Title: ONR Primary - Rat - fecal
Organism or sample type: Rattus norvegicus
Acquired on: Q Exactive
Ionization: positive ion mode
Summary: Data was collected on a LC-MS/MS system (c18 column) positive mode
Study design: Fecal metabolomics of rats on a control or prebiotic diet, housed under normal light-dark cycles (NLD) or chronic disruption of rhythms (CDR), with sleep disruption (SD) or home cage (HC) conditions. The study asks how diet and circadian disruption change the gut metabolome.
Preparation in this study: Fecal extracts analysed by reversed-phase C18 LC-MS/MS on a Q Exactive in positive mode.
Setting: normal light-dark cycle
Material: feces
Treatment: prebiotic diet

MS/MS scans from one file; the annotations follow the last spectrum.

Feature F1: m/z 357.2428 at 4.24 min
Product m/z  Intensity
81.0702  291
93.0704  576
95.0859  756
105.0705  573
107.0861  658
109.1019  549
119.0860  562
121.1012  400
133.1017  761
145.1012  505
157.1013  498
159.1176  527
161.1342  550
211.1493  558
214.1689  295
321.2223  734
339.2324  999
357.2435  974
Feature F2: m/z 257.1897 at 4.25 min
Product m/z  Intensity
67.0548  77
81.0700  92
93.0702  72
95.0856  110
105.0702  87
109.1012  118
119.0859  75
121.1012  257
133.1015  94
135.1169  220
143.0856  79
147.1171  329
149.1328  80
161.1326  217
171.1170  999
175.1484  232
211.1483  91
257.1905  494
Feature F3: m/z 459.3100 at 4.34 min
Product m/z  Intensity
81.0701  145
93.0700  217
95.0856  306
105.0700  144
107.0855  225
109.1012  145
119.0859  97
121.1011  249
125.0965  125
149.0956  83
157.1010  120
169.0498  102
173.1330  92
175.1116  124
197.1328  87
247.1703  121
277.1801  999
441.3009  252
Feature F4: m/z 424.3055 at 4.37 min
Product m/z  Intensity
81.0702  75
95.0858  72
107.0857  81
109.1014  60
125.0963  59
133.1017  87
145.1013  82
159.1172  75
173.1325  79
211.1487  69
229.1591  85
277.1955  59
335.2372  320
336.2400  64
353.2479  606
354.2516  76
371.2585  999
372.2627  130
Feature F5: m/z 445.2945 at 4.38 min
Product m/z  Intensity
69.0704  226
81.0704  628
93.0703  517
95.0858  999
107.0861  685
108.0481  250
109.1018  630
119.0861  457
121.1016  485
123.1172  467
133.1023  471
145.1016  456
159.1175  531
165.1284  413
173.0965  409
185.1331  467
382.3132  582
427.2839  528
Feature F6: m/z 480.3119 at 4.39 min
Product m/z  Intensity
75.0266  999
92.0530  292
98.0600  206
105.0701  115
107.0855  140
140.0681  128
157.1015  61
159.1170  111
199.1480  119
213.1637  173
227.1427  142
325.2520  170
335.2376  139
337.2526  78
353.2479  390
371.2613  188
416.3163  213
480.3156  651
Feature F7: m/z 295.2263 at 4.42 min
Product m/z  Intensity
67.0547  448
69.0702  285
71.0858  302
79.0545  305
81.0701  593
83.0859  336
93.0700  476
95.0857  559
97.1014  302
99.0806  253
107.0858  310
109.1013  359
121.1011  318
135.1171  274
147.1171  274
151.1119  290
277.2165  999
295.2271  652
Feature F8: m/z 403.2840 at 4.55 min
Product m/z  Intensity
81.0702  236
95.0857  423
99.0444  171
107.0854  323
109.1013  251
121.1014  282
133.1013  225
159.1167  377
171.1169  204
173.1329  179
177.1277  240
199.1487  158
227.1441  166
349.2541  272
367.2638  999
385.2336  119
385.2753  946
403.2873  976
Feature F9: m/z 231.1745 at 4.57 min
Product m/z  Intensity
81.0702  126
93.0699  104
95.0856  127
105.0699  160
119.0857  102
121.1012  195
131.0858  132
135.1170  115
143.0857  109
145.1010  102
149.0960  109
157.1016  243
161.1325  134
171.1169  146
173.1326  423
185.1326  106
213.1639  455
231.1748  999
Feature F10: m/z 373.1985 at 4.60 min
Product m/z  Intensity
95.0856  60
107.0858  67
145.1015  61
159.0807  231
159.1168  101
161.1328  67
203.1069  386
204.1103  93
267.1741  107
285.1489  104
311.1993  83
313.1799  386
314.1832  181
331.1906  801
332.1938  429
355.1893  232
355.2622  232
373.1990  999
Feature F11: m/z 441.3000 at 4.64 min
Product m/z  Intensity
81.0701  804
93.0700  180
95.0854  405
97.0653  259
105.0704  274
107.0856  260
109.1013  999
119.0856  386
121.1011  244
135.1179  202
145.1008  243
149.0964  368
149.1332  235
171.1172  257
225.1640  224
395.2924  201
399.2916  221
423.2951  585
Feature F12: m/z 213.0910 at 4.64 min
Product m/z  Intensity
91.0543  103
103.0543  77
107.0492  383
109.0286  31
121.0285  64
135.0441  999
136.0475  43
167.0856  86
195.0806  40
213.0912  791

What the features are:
F1 (357.2428): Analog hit: 9-acetyl-17-hydroxy-10,14-dimethyl-20-oxahexacyclo[11.9.0.0<2,10>.0<4,9>.0<14, 19>.0<19,21>]docosane | CC(=O)C12CCCCC1CC1C3CC4OC45CC(O)CCC5(C)C3CCC12C | [M+H]+ | delta -30.0470 | -C2H6. That gives C23H32O3 ([M+H]+). The link is tentative.
Peaks:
m/z 81.0702 C6H9+
m/z 93.0704 C7H9+
m/z 95.0859 C7H11+
m/z 105.0705 C8H9+
m/z 107.0861 C8H11+
m/z 109.1019 C8H13+
m/z 119.0860 C9H11+
m/z 121.1012 C9H13+
m/z 133.1017 C10H13+
m/z 145.1012 C11H13+
m/z 157.1013 C12H13+
m/z 159.1176 C12H15+
m/z 211.1493 C16H19+
m/z 321.2223 C23H29O+ (loss of 2 H2O)
m/z 339.2324 C23H31O2+ (loss of H2O)
m/z 357.2435 precursor
F2 (257.1897): Ion formula C18H25O+; adduct and structure open.
Peaks:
m/z 67.0548 C5H7+
m/z 81.0700 C6H9+
m/z 93.0702 C7H9+
m/z 95.0856 C7H11+
m/z 105.0702 C8H9+
m/z 109.1012 C8H13+
m/z 119.0859 C9H11+
m/z 121.1012 C9H13+
m/z 133.1015 C10H13+
m/z 135.1169 C10H15+
m/z 143.0856 C11H11+
m/z 147.1171 C11H15+
m/z 149.1328 C11H17+
m/z 161.1326 C12H17+ (loss of C6H8O)
m/z 171.1170 C13H15+ (loss of C5H10O)
m/z 175.1484 C13H19+ (loss of C5H6O)
m/z 211.1483 C16H19+ (loss of C2H6O)
m/z 257.1905 precursor
F3 (459.3100): Tentative composition C28H43O5+.
Peaks:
m/z 81.0701 C6H9+
m/z 93.0700 C7H9+
m/z 95.0856 C7H11+
m/z 105.0700 C8H9+
m/z 107.0855 C8H11+
m/z 109.1012 C8H13+
m/z 119.0859 C9H11+
m/z 121.1011 C9H13+
m/z 125.0965 C8H13O+
m/z 149.0956 C10H13O+
m/z 157.1010 C12H13+
m/z 169.0498 C8H9O4+
m/z 173.1330 C13H17+
m/z 175.1116 C12H15O+
m/z 197.1328 C15H17+
m/z 247.1703 C16H23O2+
m/z 277.1801 C17H25O3+
m/z 441.3009 C28H41O4+ (loss of H2O)
F4 (424.3055): Level 3: C24H38O5 | [M+NH4]+ | 3-Dehydrocholic acid or isomer | C1C(O)C2C(CC(O)C3(C)C(C(C)CCC(=O)O)CCC23)C2(C)CCC(=O)CC12. Class: Lipids and lipid-like molecules > Steroids and steroid derivatives.
Peaks:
m/z 81.0702 C6H9+
m/z 95.0858 C7H11+
m/z 107.0857 C8H11+
m/z 133.1017 C10H13+
m/z 145.1013 C11H13+
m/z 159.1172 C12H15+
m/z 173.1325 C13H17+
m/z 211.1487 C16H19+
m/z 335.2372 C24H31O+ (loss of H11NO4)
m/z 353.2479 C24H33O2+ (loss of H9NO3)
m/z 371.2585 C24H35O3+ (loss of 2 H2O + NH3)
F5 (445.2945): Ion formula C27H41O5+; adduct and structure open.
Peaks:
m/z 69.0704 C5H9+
m/z 81.0704 C6H9+
m/z 93.0703 C7H9+
m/z 95.0858 C7H11+
m/z 107.0861 C8H11+
m/z 109.1018 C8H13+
m/z 119.0861 C9H11+
m/z 121.1016 C9H13+
m/z 123.1172 C9H15+
m/z 133.1023 C10H13+
m/z 145.1016 C11H13+
m/z 159.1175 C12H15+
m/z 165.1284 C11H17O+
m/z 173.0965 C12H13O+
m/z 185.1331 C14H17+
m/z 427.2839 C27H39O4+ (loss of H2O)
F6 (480.3119): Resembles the [M+H]+ spectrum of a known compound (CSCCNC1CCC2(C)C(C1)CC(O)C1C2CC(O)C2(C)C(C(C)CCC(=O)O)CCC12, m/z 482.3299); the precursor differs by -H2. That gives C27H45NO4S ([M+H]+). The link is tentative.
Peaks:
m/z 75.0266 C3H7S+
m/z 92.0530 C3H10NS+
m/z 105.0701 C8H9+
m/z 107.0855 C8H11+
m/z 157.1015 C12H13+
m/z 159.1170 C12H15+
m/z 199.1480 C15H19+
m/z 213.1637 C16H21+
m/z 227.1427 C16H19O+
m/z 335.2376 C24H31O+
m/z 337.2526 C24H33O+
m/z 353.2479 C24H33O2+
m/z 480.3156 precursor
F7 (295.2263): Ion formula C18H31O3+; adduct and structure open.
Peaks:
m/z 67.0547 C5H7+
m/z 69.0702 C5H9+
m/z 71.0858 C5H11+
m/z 79.0545 C6H7+
m/z 81.0701 C6H9+
m/z 83.0859 C6H11+
m/z 93.0700 C7H9+
m/z 95.0857 C7H11+
m/z 97.1014 C7H13+
m/z 99.0806 C6H11O+
m/z 107.0858 C8H11+
m/z 109.1013 C8H13+
m/z 121.1011 C9H13+
m/z 135.1171 C10H15+
m/z 147.1171 C11H15+
m/z 151.1119 C10H15O+
m/z 277.2165 C18H29O2+ (loss of H2O)
m/z 295.2271 precursor
F8 (403.2840): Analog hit: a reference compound | CC(CCC(=O)O)C1CCC2C3CC(=O)C4CC(O)CCC4(C)C3CCC12C | [M+H]+ | delta +12.0000 | +C. Ion C25H39O4+, neutral C25H38O4. The formula is firmer than the structure.
Peaks:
m/z 81.0702 C6H9+
m/z 95.0857 C7H11+
m/z 107.0854 C8H11+
m/z 109.1013 C8H13+
m/z 121.1014 C9H13+
m/z 133.1013 C10H13+
m/z 159.1167 C12H15+
m/z 171.1169 C13H15+
m/z 173.1329 C13H17+
m/z 177.1277 C12H17O+
m/z 199.1487 C15H19+
m/z 227.1441 C16H19O+
m/z 349.2541 C25H33O+ (loss of 3 H2O)
m/z 367.2638 C25H35O2+ (loss of 2 H2O)
m/z 385.2753 C25H37O3+ (loss of H2O)
m/z 403.2873 precursor
F9 (231.1745): Ion formula C16H23O+; adduct and structure open.
Peaks:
m/z 81.0702 C6H9+
m/z 93.0699 C7H9+
m/z 95.0856 C7H11+
m/z 105.0699 C8H9+
m/z 119.0857 C9H11+
m/z 121.1012 C9H13+
m/z 131.0858 C10H11+
m/z 135.1170 C10H15+ (loss of C6H8O)
m/z 143.0857 C11H11+ (loss of C5H12O)
m/z 145.1010 C11H13+ (loss of C5H10O)
m/z 149.0960 C10H13O+ (loss of C6H10)
m/z 157.1016 C12H13+ (loss of C4H10O)
m/z 161.1325 C12H17+ (loss of C4H6O)
m/z 171.1169 C13H15+ (loss of C3H8O)
m/z 173.1326 C13H17+ (loss of C3H6O)
m/z 185.1326 C14H17+ (loss of C2H6O)
m/z 213.1639 C16H21+ (loss of H2O)
m/z 231.1748 precursor
F10 (373.1985): Likely formula C20H30O5 ([M+Na]+, ion C20H30NaO5+).
Peaks:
m/z 95.0856 C7H11+
m/z 107.0858 C8H11+
m/z 145.1015 C11H13+
m/z 159.0807 C11H11O+
m/z 159.1168 C12H15+
m/z 161.1328 C12H17+
m/z 203.1069 C13H15O2+
m/z 267.1741 C19H23O+
m/z 285.1489 C18H21O3+ (loss of C2H9NaO2)
m/z 311.1993 C19H28NaO2+ (loss of CH2O3)
m/z 313.1799 C20H25O3+ (loss of H5NaO2)
m/z 331.1906 C20H27O4+ (loss of H3NaO)
m/z 355.1893 C20H28NaO4+ (loss of H2O)
m/z 373.1990 precursor
F11 (441.3000): Ion formula C28H41O4+; adduct and structure open.
Peaks:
m/z 81.0701 C6H9+
m/z 93.0700 C7H9+
m/z 95.0854 C7H11+
m/z 97.0653 C6H9O+
m/z 105.0704 C8H9+
m/z 107.0856 C8H11+
m/z 109.1013 C8H13+
m/z 119.0856 C9H11+
m/z 121.1011 C9H13+
m/z 135.1179 C10H15+
m/z 145.1008 C11H13+
m/z 149.0964 C10H13O+
m/z 149.1332 C11H17+
m/z 171.1172 C13H15+
m/z 225.1640 C17H21+
m/z 399.2916 C26H39O3+ (loss of C2H2O)
F12 (213.0910): Ion formula C14H13O2+; adduct and structure open. Class: Stilbenes.
Peaks:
m/z 91.0543 C7H7+
m/z 103.0543 C8H7+
m/z 107.0492 C7H7O+
m/z 121.0285 C7H5O2+ (loss of C7H8)
m/z 135.0441 C8H7O2+ (loss of C6H6)
m/z 167.0856 C13H11+ (loss of CH2O2)
m/z 195.0806 C14H11O+ (loss of H2O)
m/z 213.0912 precursor
